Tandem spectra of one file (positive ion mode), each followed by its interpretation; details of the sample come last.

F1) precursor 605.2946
strong (>30%): 180.1022 [C10H14NO2+] 303.1705 [C17H23N2O3+]
medium (5-30%): 124.0758 [C7H10NO+] 243.1141 [C14H15N2O2+] 285.1226 303.1339 [C16H19N2O4+]
Which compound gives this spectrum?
Composition C33H41N4O7+; not identified further. Class: Tetrapyrroles and derivatives. Confidence 0.90. RT = 3.7 min

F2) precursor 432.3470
strong (>30%): 414.3373 [C27H44NO2+ (H2O lost)] 432.3478 [C27H46NO3+ (precursor)]
medium (5-30%): 140.1073 [C8H14NO+] 146.0273 162.1132 [C7H16NO3+] 162.1281 [C11H16N+] 180.1022 [C10H14NO2+]
weak (<5%): 100.0220 166.0862 [C9H12NO2+] 273.2223 [C19H29O+ (C8H17NO2 lost)] 293.2112 [C18H29O3+ (C9H17N lost)] 396.3276 [C27H42NO+ (2 H2O lost)] 397.3095 [C27H41O2+ (H2O + NH3 lost)] 414.2317
Annotation?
C27H46NO3+; most likely C27H45NO3 as [M+H]+. No structure assigned. Class: Steroids and steroid derivatives. Confidence 0.92. RT = 3.8 min.
Structure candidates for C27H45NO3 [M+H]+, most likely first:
CC1CNC2C(C)C3C(CC4C5CCC6CC(O)CCC6(C)C5CCC43C)OC2(O)C1: 6%
Peimine, CC1CCC2N(C1)CC1C3CC4C(CC(O)C5CC(O)CCC54C)C3CCC1C2(C)O: 6%
something else: 88%

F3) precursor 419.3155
strong (>30%): 81.0706 [C6H9+] 145.0864 [C7H13O3+] 159.1172 [C12H15+] 253.1963 401.3075 [C26H41O3+ (H2O lost)]
medium (5-30%): 93.0707 [C7H9+] 95.0862 [C7H11+] 107.0862 [C8H11+] 109.1017 [C8H13+] 143.0862 [C11H11+] 145.1012 [C11H13+] 199.1487 [C15H19+] 213.1638 [C16H21+] 365.2823
Identity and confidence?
Composition C26H43O4+; not identified further. Class: Steroids and steroid derivatives. Confidence 1.00. RT = 3.8 min

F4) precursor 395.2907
strong (>30%): 70.0659 [C4H8N+] 87.0924 [C4H11N2+] 359.2688 [C22H35N2O2+ (2 H2O lost)] 377.2807 [C22H37N2O3+ (H2O lost)]
medium (5-30%): 67.0550 [C5H7+] 81.0705 [C6H9+] 88.0764 [C4H10NO+] 147.0811 [C10H11O+] 245.1901 [C17H25O+ (C5H14N2O3 lost)] 273.1854 330.2435 [C21H32NO2+ (CH7NO2 lost)] 359.2227 360.2538 [C22H34NO3+ (H2O + NH3 lost)] 395.2911 [C22H39N2O4+ (precursor)]
Which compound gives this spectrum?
C22H39N2O4+; most likely C22H38N2O4 as [M+H]+. No structure assigned. Confidence 0.82. RT = 3.9 min

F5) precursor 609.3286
strong (>30%): 166.0864 [C9H12NO2+] 180.1022 [C10H14NO2+] 301.1553 [C17H21N2O3+]
medium (5-30%): 148.0767 [C9H10NO+] 150.0916 [C9H12NO+] 168.1022 [C9H14NO2+] 287.1394 [C16H19N2O3+] 291.1705 [C16H23N2O3+] 293.1858 [C16H25N2O3+] 303.1714 [C17H23N2O3+] 305.1503 [C16H21N2O4+] 343.1650 [C19H23N2O4+] 347.1602 [C18H23N2O5+] 359.1600 [C19H23N2O5+]
What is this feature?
C33H45N4O7+; most likely C33H44N4O7 as [M+H]+. No structure assigned. Class: Tetrapyrroles and derivatives. Confidence 0.96. RT = 4.0 min

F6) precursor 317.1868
strong (>30%): 257.1652 [C16H21N2O+ (C2H4O2 lost)] 317.1857 [C18H25N2O3+ (precursor)]
medium (5-30%): 134.0965 [C9H12N+ (C9H13NO3 lost)] 162.0917 [C10H12NO+ (C8H13NO2 lost)] 180.1022 [C10H14NO2+ (C8H11NO lost)] 192.1019 [C11H14NO2+ (C7H11NO lost)] 194.1180 [C11H16NO2+ (C7H9NO lost)] 228.1258 299.1739
weak (<5%): 124.0762 [C7H10NO+ (C11H15NO2 lost)] 138.0920 [C8H12NO+ (C10H13NO2 lost)] 229.1337 [C14H17N2O+ (C4H8O2 lost)] 244.1568 288.1472
Annotation?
C18H25N2O3+; most likely C18H24N2O3 as [M+H]+. No structure assigned. Class: Tetrapyrroles and derivatives. Confidence 0.94. RT = 4.1 min

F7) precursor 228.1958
strong (>30%): 67.0550 [C5H7+ (C8H19NO2 lost)] 81.0706 [C6H9+ (C7H17NO2 lost)] 83.0863 [C6H11+ (C7H15NO2 lost)] 95.0861 [C7H11+ (C6H15NO2 lost)] 109.1016 [C8H13+ (C5H13NO2 lost)] 175.1484 [C13H19+ (2 H2O + NH3 lost)]
medium (5-30%): 55.0553 [C4H7+ (C9H19NO2 lost)] 69.0709 [C5H9+ (C8H17NO2 lost)] 97.1021 [C7H13+ (C6H13NO2 lost)] 133.1021 [C10H13+ (C3H13NO2 lost)] 147.1174 [C11H15+ (C2H11NO2 lost)] 151.1490 [C11H19+ (C2H7NO2 lost)] 193.1591 [C13H21O+ (H2O + NH3 lost)] 210.1863 [C13H24NO+ (H2O lost)]
Identity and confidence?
Composition C13H26NO2+; not identified further. Confidence 1.00. RT = 4.1 min

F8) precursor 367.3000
strong (>30%): 115.0329 349.2896 [C26H37+ (H2O lost)] 367.2997 [C26H39O+ (precursor)]
medium (5-30%): 81.0706 [C6H9+] 95.0862 [C7H11+] 107.0859 [C8H11+] 109.1016 [C8H13+] 145.1015 [C11H13+] 147.1168 [C11H15+] 159.1172 [C12H15+] 201.1637 [C15H21+ (C11H18O lost)] 239.1800 [C18H23+ (C8H16O lost)] 253.1958 [C19H25+ (C7H14O lost)] 323.2737 [C24H35+ (C2H4O lost)]
What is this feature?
Composition C26H39O+; not identified further. Class: Steroids and steroid derivatives. Confidence 0.97. RT = 4.1 min.
Structure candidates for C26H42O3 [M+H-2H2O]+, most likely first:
CCC(=O)CCC(C)C1CCC2C3C(O)C=C4CC(O)CCC4(C)C3CCC12C (in silico): 11%
CC12CCC(O)CC1=CCC1C2CCC2(C)C(CCCC3(O)CCOC3)CCC12: 5%
C=CC(=O)CCC(C)C1CCC2C3CC(O)C4CC(O)CCC4(C)C3CCC12C (in silico): 3%
something else: 81%

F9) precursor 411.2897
strong (>30%): 143.0858 [C11H11+] 145.1014 [C11H13+] 169.1014 [C13H13+] 183.1171 [C14H15+] 225.1644 [C17H21+ (C10H18O3 lost)] 251.1802 [C19H23+ (C8H16O3 lost)] 283.2061 [C20H27O+ (C7H12O2 lost)] 329.2111 [C21H29O3+ (C6H10 lost)] 365.2849 [C26H37O+ (CH2O2 lost)] 411.2905 [C27H39O3+ (precursor)]
medium (5-30%): 83.0863 [C6H11+] 95.0862 [C7H11+] 157.1014 [C12H13+] 197.1335 [C15H17+]
Identity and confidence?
Composition C27H39O3+; not identified further. Confidence 0.99. RT = 4.2 min

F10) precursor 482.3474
strong (>30%): 365.2833 [C26H37O+ (CH11NO5 lost)] 411.2894 [C27H39O3+ (H9NO3 lost)] 429.3004 [C27H41O4+ (2 H2O + NH3 lost)]
medium (5-30%): 143.0859 [C11H11+] 145.1015 [C11H13+] 169.1015 [C13H13+] 183.1173 [C14H15+] 225.1646 [C17H21+] 251.1796 [C19H23+] 257.1903 [C18H25O+] 283.2060 329.2121 393.2778 447.3116 [C27H43O5+ (H2O + NH3 lost)]
Best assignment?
C27H48NO6+; most likely C27H44O6 as [M+NH4]+. No structure assigned. Class: Steroids and steroid derivatives. Confidence 0.91. RT = 4.2 min.
Structure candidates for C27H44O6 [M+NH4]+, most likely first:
Ecdysone, CC(C(O)CCC(C)(C)O)C1CCC2(O)C3=CC(=O)C4CC(O)C(O)CC4(C)C3CCC12C: 15%
Ponasterone A, CC(C)CCC(O)C(C)(O)C1CCC2(O)C3=CC(=O)C4CC(O)C(O)CC4(C)C3CCC12C: 8%
CC(=CCCC(C)C1CCC2C3C(O)CC4CC(O)CC(O)C4(C)C3CC(O)C12C)C(=O)O: 3%
something else: 74%

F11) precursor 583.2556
strong (>30%): 297.1240 [C17H17N2O3+]
medium (5-30%): 162.1239 [C6H16N3O2+] 299.1400 [C17H19N2O3+] 583.2553 [C33H35N4O6+ (precursor)]
Identity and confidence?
Composition C33H35N4O6+; not identified further. Confidence 0.99. RT = 4.3 min

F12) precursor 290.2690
strong (>30%): 242.2485 [C15H32NO+ (CH4O2 lost)] 290.2695 [C16H36NO3+ (precursor)]
medium (5-30%): 74.0608 [C3H8NO+] 88.0764 [C4H10NO+] 122.0817 [C4H12NO3+ (C12H24 lost)] 166.0865
weak (<5%): 56.0504 [C3H6N+] 57.0707 [C4H9+] 58.0660 [C3H8N+] 71.0863 [C5H11+] 118.0868 [C5H12NO2+ (C11H24O lost)] 141.1465 206.1408 272.2587 [C16H34NO2+ (H2O lost)]
Which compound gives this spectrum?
C16H36NO3+; most likely C16H35NO3 as [M+H]+. No structure assigned. Class: Organonitrogen compounds. Confidence 0.88. RT = 4.3 min.
Structure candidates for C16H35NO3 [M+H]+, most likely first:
N,N-bis(2-hydroxyethyl)dodecan-1-amine oxide, CCCCCCCCCCCC[N+]([O-])(CCO)CCO: 49%
something else: 51%

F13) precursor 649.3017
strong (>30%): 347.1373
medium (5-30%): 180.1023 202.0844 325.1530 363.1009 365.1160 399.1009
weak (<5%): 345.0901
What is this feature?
No confident match or formula. RT = 4.4 min

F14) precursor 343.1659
strong (>30%): 185.1077 [C12H13N2+ (C7H10O4 lost)] 343.1657 [C19H23N2O4+ (precursor)]
medium (5-30%): 136.0760 [C8H10NO+] 164.0708 [C9H10NO2+ (C10H13NO2 lost)] 168.0811 [C12H10N+ (C7H13NO4 lost)] 180.1022 [C10H14NO2+ (C9H9NO2 lost)] 263.1548 [C18H19N2+ (CH4O4 lost)] 281.1642 299.1759 [C18H23N2O2+ (CO2 lost)] 325.2552
weak (<5%): 57.0708 [C4H9+]
Annotation?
Composition C19H23N2O4+; not identified further. Confidence 0.98. RT = 4.4 min

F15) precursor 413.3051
strong (>30%): 413.3057 [C27H41O3+ (precursor)]
medium (5-30%): 95.0861 [C7H11+] 101.0603 107.0861 [C8H11+] 113.0966 133.1015 [C10H13+] 145.1016 [C11H13+] 147.1172 [C11H15+] 159.1171 [C12H15+] 213.1639 [C16H21+] 227.1796 [C17H23+ (C10H18O3 lost)] 241.1954 [C18H25+ (C9H16O3 lost)] 255.2110 [C19H27+ (C8H14O3 lost)] 367.2995 [C26H39O+ (CH2O2 lost)]
Best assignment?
Level 3: related to the [M+H-2H2O]+ ion of a known compound, CC(C=CC(=O)O)C1CCC2C3CCC4CC(O)CCC4(C)C3CC(O)C12C, with +C3H6O (+58.0419 Da). Ion formula C27H41O3+. The formula is firmer than the structure. RT = 4.5 min

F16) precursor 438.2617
strong (>30%): 297.2430 [C18H33O3+ (C2H8NO4P lost)]
medium (5-30%): 62.0609 [C2H8NO+] 69.0706 [C5H9+] 81.0704 [C6H9+] 83.0860 [C6H11+] 97.1017 [C7H13+] 109.1019 [C8H13+] 223.2071 [C15H27O+] 266.2486 [C17H32NO+ (C3H9O6P lost)]
weak (<5%): 55.0551 [C4H7+] 193.1721
Annotation?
Lipid: LPE 15:1 (C20H40NO7P, [M+H]+). The chain is known only by its carbons and double bonds. RT = 4.7 min

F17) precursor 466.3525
strong (>30%): 377.2856 [C27H37O+ (H11NO4 lost)] 395.2950 [C27H39O2+ (H9NO3 lost)] 413.3051 [C27H41O3+ (2 H2O + NH3 lost)]
medium (5-30%): 109.1018 [C8H13+] 143.0859 [C11H11+] 145.1012 [C11H13+] 169.1013 [C13H13+] 197.1329 [C15H17+] 235.1697 [C15H23O2+] 251.1796 [C19H23+] 287.2014 295.2055 313.2167 431.3160 [C27H43O4+ (H2O + NH3 lost)]
What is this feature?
C27H48NO5+; most likely C27H44O5 as [M+NH4]+. No structure assigned. Confidence 0.94. RT = 4.7 min.
Structure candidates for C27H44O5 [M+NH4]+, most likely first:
3alpha,12alpha-Dihydroxy-7-oxo-5beta-cholestan-26-oic acid, CC(CCCC(C)C1CCC2C3C(=O)CC4CC(O)CCC4(C)C3CC(O)C12C)C(=O)O: 15%
CC1(C)CCC(C(C)(O)C2CCC3(O)C4=CCC5CC(O)C(O)CC5(C)C4CCC23C)O1: 4%
something else: 81%

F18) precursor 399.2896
strong (>30%): 95.0863 [C7H11+] 107.0861 [C8H11+] 133.1015 [C10H13+] 159.1168 [C12H15+] 363.2687 [C26H35O+ (2 H2O lost)] 381.2783 [C26H37O2+ (H2O lost)] 399.2892 [C26H39O3+ (precursor)]
medium (5-30%): 81.0707 [C6H9+] 119.0863 [C9H11+] 121.1018 [C9H13+] 145.1021 [C11H13+] 211.1491 [C16H19+ (C10H20O3 lost)] 247.1697 358.2831
What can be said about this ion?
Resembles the [M+H]+ spectrum of 9-acetyl-17-hydroxy-10,14-dimethyl-20-oxahexacyclo[11.9.0.0<2,10>.0<4,9>.0<14, 19>.0<19,21>]docosane (CC(=O)C12CCCCC1CC1C3CC4OC45CC(O)CCC5(C)C3CCC12C, m/z 387.2894); the precursor differs by +C. So [M+H]+ of C26H38O3. The scaffold is a hypothesis. RT = 4.8 min

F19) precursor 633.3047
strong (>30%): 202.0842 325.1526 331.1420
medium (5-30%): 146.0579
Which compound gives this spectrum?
Unassigned. RT = 5.0 min

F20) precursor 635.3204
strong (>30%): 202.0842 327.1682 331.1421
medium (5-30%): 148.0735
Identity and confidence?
Unknown. RT = 5.0 min

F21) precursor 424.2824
strong (>30%): 252.2689 [C17H34N+ (C3H9O6P lost)] 270.2794 [C17H36NO+ (C3H7O5P lost)]
medium (5-30%): 84.0813 [C5H10N+] 155.0109 [C3H8O5P+] 350.2464 [C17H37NO4P+ (C3H6O2 lost)] 406.2730 [C20H41NO5P+ (H2O lost)] 424.2822 [C20H43NO6P+ (precursor)]
Best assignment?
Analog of LPE O-16:1; mass difference -14.0157, -CH2. So [M+H]+ of C20H42NO6P. Probably one CH2 fewer (demethylated form or lower homolog); the site is not known. RT = 5.1 min

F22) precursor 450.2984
strong (>30%): 278.2845 [C19H36N+ (C3H9O6P lost)] 296.2951 [C19H38NO+ (C3H7O5P lost)] 432.2885 450.2971 [C22H45NO6P+ (precursor)]
medium (5-30%): 67.0551 [C5H7+] 81.0703 [C6H9+] 84.0814 [C5H10N+] 95.0860 [C7H11+] 98.9847 [H4O4P+] 155.0101 [C3H8O5P+] 173.0208 [C3H10O6P+] 376.2601
weak (<5%): 109.1017 [C8H13+]
Which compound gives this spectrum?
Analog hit: LPE O-18:2 | [M+H]+ | delta -14.0157 | -CH2. Likely C22H44NO6P, observed as [M+H]+. Likely change: one CH2 fewer (demethylated form or lower homolog). Treat the relationship as a lead only. RT = 5.2 min

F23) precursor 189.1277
strong (>30%): 189.1278 [C13H17O+ (precursor)]
medium (5-30%): 133.1017 [C10H13+ (C3H4O lost)] 174.1040 [C12H14O+•]
weak (<5%): 81.0706 [C6H9+ (C7H8O lost)] 91.0546 [C7H7+ (C6H10O lost)] 105.0704 [C8H9+ (C5H8O lost)] 107.0861 [C8H11+ (C5H6O lost)] 119.0859 [C9H11+ (C4H6O lost)] 147.1170 [C11H15+ (C2H2O lost)] 148.0871 161.1326 [C12H17+ (CO lost)] 172.0872
Identity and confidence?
Composition C13H17O+; not identified further. Confidence 0.99. RT = 5.2 min

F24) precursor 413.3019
strong (>30%): 145.0610 [C5H9N2O3+]
medium (5-30%): 116.0347 [C4H6NO3+] 395.2916 [C22H39N2O4+ (H2O lost)]
weak (<5%): 83.0862 [C6H11+] 95.0865 [C7H11+] 175.1129 [C12H15O+] 187.0715 [C7H11N2O4+]
Identity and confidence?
Ion C22H41N2O5+; neutral C22H40N2O5, RDBE 4; structure open. RT = 5.3 min

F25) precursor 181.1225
strong (>30%): 121.1016 [C9H13+ (C2H4O2 lost)]
medium (5-30%): 81.0706 [C6H9+ (C5H8O2 lost)] 93.0705 [C7H9+ (C4H8O2 lost)] 107.0861 [C8H11+ (C3H6O2 lost)] 116.9724 119.0860 [C9H11+ (C2H6O2 lost)] 135.1171 [C10H15+ (CH2O2 lost)] 139.9881 145.1013 [C11H13+ (2 H2O lost)] 163.1120 [C11H15O+ (H2O lost)] 181.1227 [C11H17O2+ (precursor)]
Best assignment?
Composition C11H17O2+; not identified further. Confidence 1.00. RT = 5.6 min

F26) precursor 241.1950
strong (>30%): 241.1953 [C18H25+ (precursor)]
medium (5-30%): 81.0706 [C6H9+ (C12H16 lost)] 131.0860 [C10H11+ (C8H14 lost)] 145.1015 [C11H13+ (C7H12 lost)] 147.1170 [C11H15+ (C7H10 lost)] 159.1168 [C12H15+ (C6H10 lost)] 171.1166 [C13H15+ (C5H10 lost)] 185.1327 [C14H17+ (C4H8 lost)] 199.1485 [C15H19+ (C3H6 lost)]
weak (<5%): 93.0705 [C7H9+ (C11H16 lost)] 95.0863 [C7H11+ (C11H14 lost)] 107.0862 [C8H11+ (C10H14 lost)] 133.1013 [C10H13+ (C8H12 lost)] 173.1329 [C13H17+ (C5H8 lost)]
Annotation?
Composition C18H25+; not identified further. Confidence 1.00. RT = 5.6 min

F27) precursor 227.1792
strong (>30%): 227.1798 [C17H23+ (precursor)]
medium (5-30%): 145.1015 [C11H13+ (C6H10 lost)] 157.1018 [C12H13+ (C5H10 lost)] 159.1171 [C12H15+ (C5H8 lost)] 171.1173 [C13H15+ (C4H8 lost)] 185.1330 [C14H17+ (C3H6 lost)]
weak (<5%): 81.0706 [C6H9+ (C11H14 lost)] 93.0705 [C7H9+ (C10H14 lost)] 95.0862 [C7H11+ (C10H12 lost)] 107.0862 [C8H11+ (C9H12 lost)] 119.0861 [C9H11+ (C8H12 lost)] 131.0860 [C10H11+ (C7H12 lost)] 133.1012 [C10H13+ (C7H10 lost)] 199.1487 [C15H19+ (C2H4 lost)]
Best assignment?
Composition C17H23+; not identified further. Confidence 1.00. RT = 5.7 min

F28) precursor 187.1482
strong (>30%): 145.1015 [C11H13+ (C3H6 lost)] 187.1485 [C14H19+ (precursor)]
medium (5-30%): 81.0706 [C6H9+ (C8H10 lost)] 93.0706 [C7H9+ (C7H10 lost)] 105.0704 [C8H9+ (C6H10 lost)] 119.0858 [C9H11+ (C5H8 lost)] 131.0859 [C10H11+ (C4H8 lost)] 159.1170 [C12H15+ (C2H4 lost)]
weak (<5%): 91.0549 [C7H7+ (C7H12 lost)] 95.0861 [C7H11+ (C7H8 lost)] 107.0860 [C8H11+ (C6H8 lost)] 117.0703 [C9H9+ (C5H10 lost)] 122.9649 133.1016 [C10H13+ (C4H6 lost)]
Best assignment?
Composition C14H19+; not identified further. Confidence 0.99. RT = 5.7 min

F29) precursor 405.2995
strong (>30%): 151.0756 [C9H11O2+]
medium (5-30%): 152.0791 191.1070 [C12H15O2+] 205.1233 [C13H17O2+] 310.0116 387.2885 405.2939
weak (<5%): 177.0916 [C11H13O2+]
What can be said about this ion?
Composition C25H41O4+; not identified further. Class: Prenol lipids. Confidence 1.00. RT = 6.1 min

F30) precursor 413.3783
strong (>30%): 149.0964 [C10H13O+] 175.1120 [C12H15O+] 189.1278 [C13H17O+]
medium (5-30%): 57.0707 [C4H9+] 203.1434 [C14H19O+] 413.3811 [C29H49O+ (precursor)]
Best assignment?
Composition C29H49O+; not identified further. Class: Prenol lipids. Confidence 1.00. RT = 6.4 min

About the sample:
Organism or sample type: Homo sapiens
Instrument: Q Exactive
Study design: Pilot study of an anti-inflammatory diet in patients with active rheumatoid arthritis. Plasma and fecal samples were collected from each patient at three time points (T1, T2, T3) during the diet. Food items and blanks were also run.
Sample metadata: method: C18 reverse phase, ESI positive, Q Exactive; extract: methanol-water (1:1); clinical group: rheumatoid arthritis; treatment: anti-inflammatory diet; material: feces; time: visit T1
Dataset: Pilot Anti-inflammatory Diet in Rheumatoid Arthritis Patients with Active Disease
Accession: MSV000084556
